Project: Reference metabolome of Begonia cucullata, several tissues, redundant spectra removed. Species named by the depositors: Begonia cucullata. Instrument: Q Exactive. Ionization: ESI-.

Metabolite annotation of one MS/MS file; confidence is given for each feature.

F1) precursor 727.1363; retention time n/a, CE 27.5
57.035[11] = C3H5O-
59.014[6] = C2H3O2-
71.014[6] = C3H3O2-
84.022[2]
85.030[79] = C4H5O2-
111.009[4] = C5H3O3-
129.020[7] = C5H5O4-
133.014[4]
147.030[7] = C5H7O5-
191.020[39] = C6H7O7-
209.030[100] = C6H9O8-
210.034[4]
355.067[12] = C15H15O10-
371.062[8] = C15H15O11-
Annotation?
Ion C30H31O21-, likely [M-H]- of C30H32O21; structure open. Confidence 0.76.

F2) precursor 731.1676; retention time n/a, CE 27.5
57.035[13] = C3H5O-
85.030[100] = C4H5O2-
111.009[12] = C5H3O3-
123.009[9]
129.020[47] = C5H5O4-
138.032[11] = C7H6O3-•
147.030[9] = C5H7O5-
153.056[10] = C8H9O3-
173.009[17] = C6H5O6-
182.022[15] = C8H6O5-•
197.046[39] = C9H9O5-
265.072[9] = C13H13O6-
327.072[16] = C14H15O9-
359.098[8] = C15H19O10-
Annotation?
Ion C30H35O21-, likely [M-H]- of C30H36O21; structure open. Confidence 0.85.

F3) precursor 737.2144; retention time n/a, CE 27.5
57.034[10] = C3H5O-
59.014[6] = C2H3O2-
71.014[8] = C3H3O2-
75.009[3]
83.014[5] = C4H3O2-
85.029[98] = C4H5O2-
129.019[5] = C5H5O4-
135.045[7] = C8H7O2-
147.030[8] = C5H7O5-
179.035[7] = C9H7O4-
191.020[57] = C6H7O7-
223.046[100] = C7H11O8-
224.049[5]
385.077[11]
Annotation?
Best ion formula, uncertain: C30H41O21-. Confidence 0.82.

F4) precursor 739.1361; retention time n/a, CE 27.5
57.034[15] = C3H5O-
59.014[5] = C2H3O2-
71.014[4]
85.029[100] = C4H5O2-
111.009[4]
129.019[8] = C5H5O4-
134.037[3]
147.030[12] = C5H7O5-
191.020[81] = C6H7O7-
192.023[3]
209.030[15] = C6H9O8-
223.047[3]
385.077[24] = C16H17O11-
386.081[3]
Annotation?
Level 4: C31H32O21 | [M-H]-.

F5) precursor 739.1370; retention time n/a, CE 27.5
57.034[14] = C3H5O-
71.014[8] = C3H3O2-
85.029[100] = C4H5O2-
129.019[48] = C5H5O4-
133.030[9] = C8H5O2-
135.045[31] = C8H7O2-
147.030[35] = C5H7O5-
161.024[26] = C9H5O3-
173.009[39] = C6H5O6-
179.035[20] = C9H7O4-
191.020[31] = C6H7O7-
223.046[20] = C7H11O8-
335.040[12]
353.051[64] = C15H13O10-
Which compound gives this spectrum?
Best ion formula, uncertain: C31H31O21-. Confidence 0.69.

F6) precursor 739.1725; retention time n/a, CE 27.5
57.034[9] = C3H5O-
59.014[6] = C2H3O2-
71.014[9] = C3H3O2-
75.009[3]
83.014[5] = C4H3O2-
85.029[95] = C4H5O2-
119.050[10] = C8H7O-
129.020[5] = C5H5O4-
147.030[8] = C5H7O5-
163.040[12] = C9H7O3-
191.020[53] = C6H7O7-
223.046[100] = C7H11O8-
224.049[4]
369.082[8]
What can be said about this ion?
Composition C32H35O20-; not identified further. Confidence 1.00.

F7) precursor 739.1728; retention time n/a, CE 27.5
71.014[26] = C3H3O2-
83.014[27] = C4H3O2-
85.030[100] = C4H5O2-
111.009[23] = C5H3O3-
119.050[62] = C8H7O-
129.019[43] = C5H5O4-
143.035[14] = C6H7O4-
145.029[18] = C9H5O2-
163.040[73] = C9H7O3-
173.009[48] = C6H5O6-
191.020[43] = C6H7O7-
223.046[60] = C7H11O8-
337.056[50] = C15H13O9-
369.082[55]
Best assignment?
Composition C32H35O20-; not identified further. Confidence 1.00.

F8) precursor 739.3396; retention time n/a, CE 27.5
59.014[27] = C2H3O2-
71.014[24] = C3H3O2-
89.024[20] = C3H5O3-
97.066[12] = C6H9O-
101.024[16] = C4H5O3-
125.061[30] = C7H9O2-
169.087[55] = C9H13O3-
171.103[22] = C9H15O3-
201.113[100] = C10H17O4-
209.118[28] = C12H17O3-
305.176[30] = C18H25O4-
341.233[30]
397.135[32] = C15H25O12-
415.146[37] = C15H27O13-
Which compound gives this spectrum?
Best ion formula, uncertain: C33H55O18-. Confidence 0.84.

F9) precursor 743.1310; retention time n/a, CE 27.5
57.034[7] = C3H5O-
59.014[5] = C2H3O2-
71.014[6] = C3H3O2-
85.029[61] = C4H5O2-
89.024[2]
111.009[4]
129.019[5] = C5H5O4-
133.014[4] = C4H5O5-
135.045[2]
147.030[4] = C5H7O5-
191.020[30] = C6H7O7-
209.030[100] = C6H9O8-
210.034[3]
371.062[8] = C15H15O11-
Which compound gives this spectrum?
C30H31O22- fits the precursor and fragments; [M-H]- of C30H32O22. Structure not assigned.

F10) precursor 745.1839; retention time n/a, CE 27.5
57.034[7] = C3H5O-
59.014[6] = C2H3O2-
71.014[10] = C3H3O2-
75.009[3]
83.014[5] = C4H3O2-
85.030[91] = C4H5O2-
129.019[5] = C5H5O4-
135.045[17] = C8H7O2-
147.030[5] = C5H7O5-
179.035[8] = C9H7O4-
191.020[53] = C6H7O7-
223.046[100] = C7H11O8-
359.101[5]
385.078[8] = C16H17O11-
Annotation?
Best ion formula, uncertain: C31H37O21-. Confidence 0.59.

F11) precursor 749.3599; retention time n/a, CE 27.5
59.014[19] = C2H3O2-
61.988[7]
71.014[16] = C3H3O2-
89.024[12] = C3H5O3-
101.024[14] = C4H5O3-
113.025[7] = C5H5O3-
116.929[7]
119.035[6] = C4H7O4-
165.128[15] = C11H17O-
247.206[7]
291.197[100] = C18H27O3-
292.200[10]
397.135[56]
415.146[30] = C15H27O13-
Annotation?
Composition C35H57O17-; not identified further. Confidence 0.90.

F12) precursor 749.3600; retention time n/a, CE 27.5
59.014[20] = C2H3O2-
71.014[17] = C3H3O2-
89.024[13] = C3H5O3-
101.024[12] = C4H5O3-
113.025[5] = C5H5O3-
165.128[17] = C11H17O-
235.082[5] = C9H15O7-
247.206[9] = C17H27O-
273.186[6] = C18H25O2-
291.196[100] = C18H27O3-
292.200[9]
397.135[60] = C15H25O12-
398.139[5]
415.145[34] = C15H27O13-
Best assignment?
Composition C35H57O17-; not identified further. Confidence 0.90.
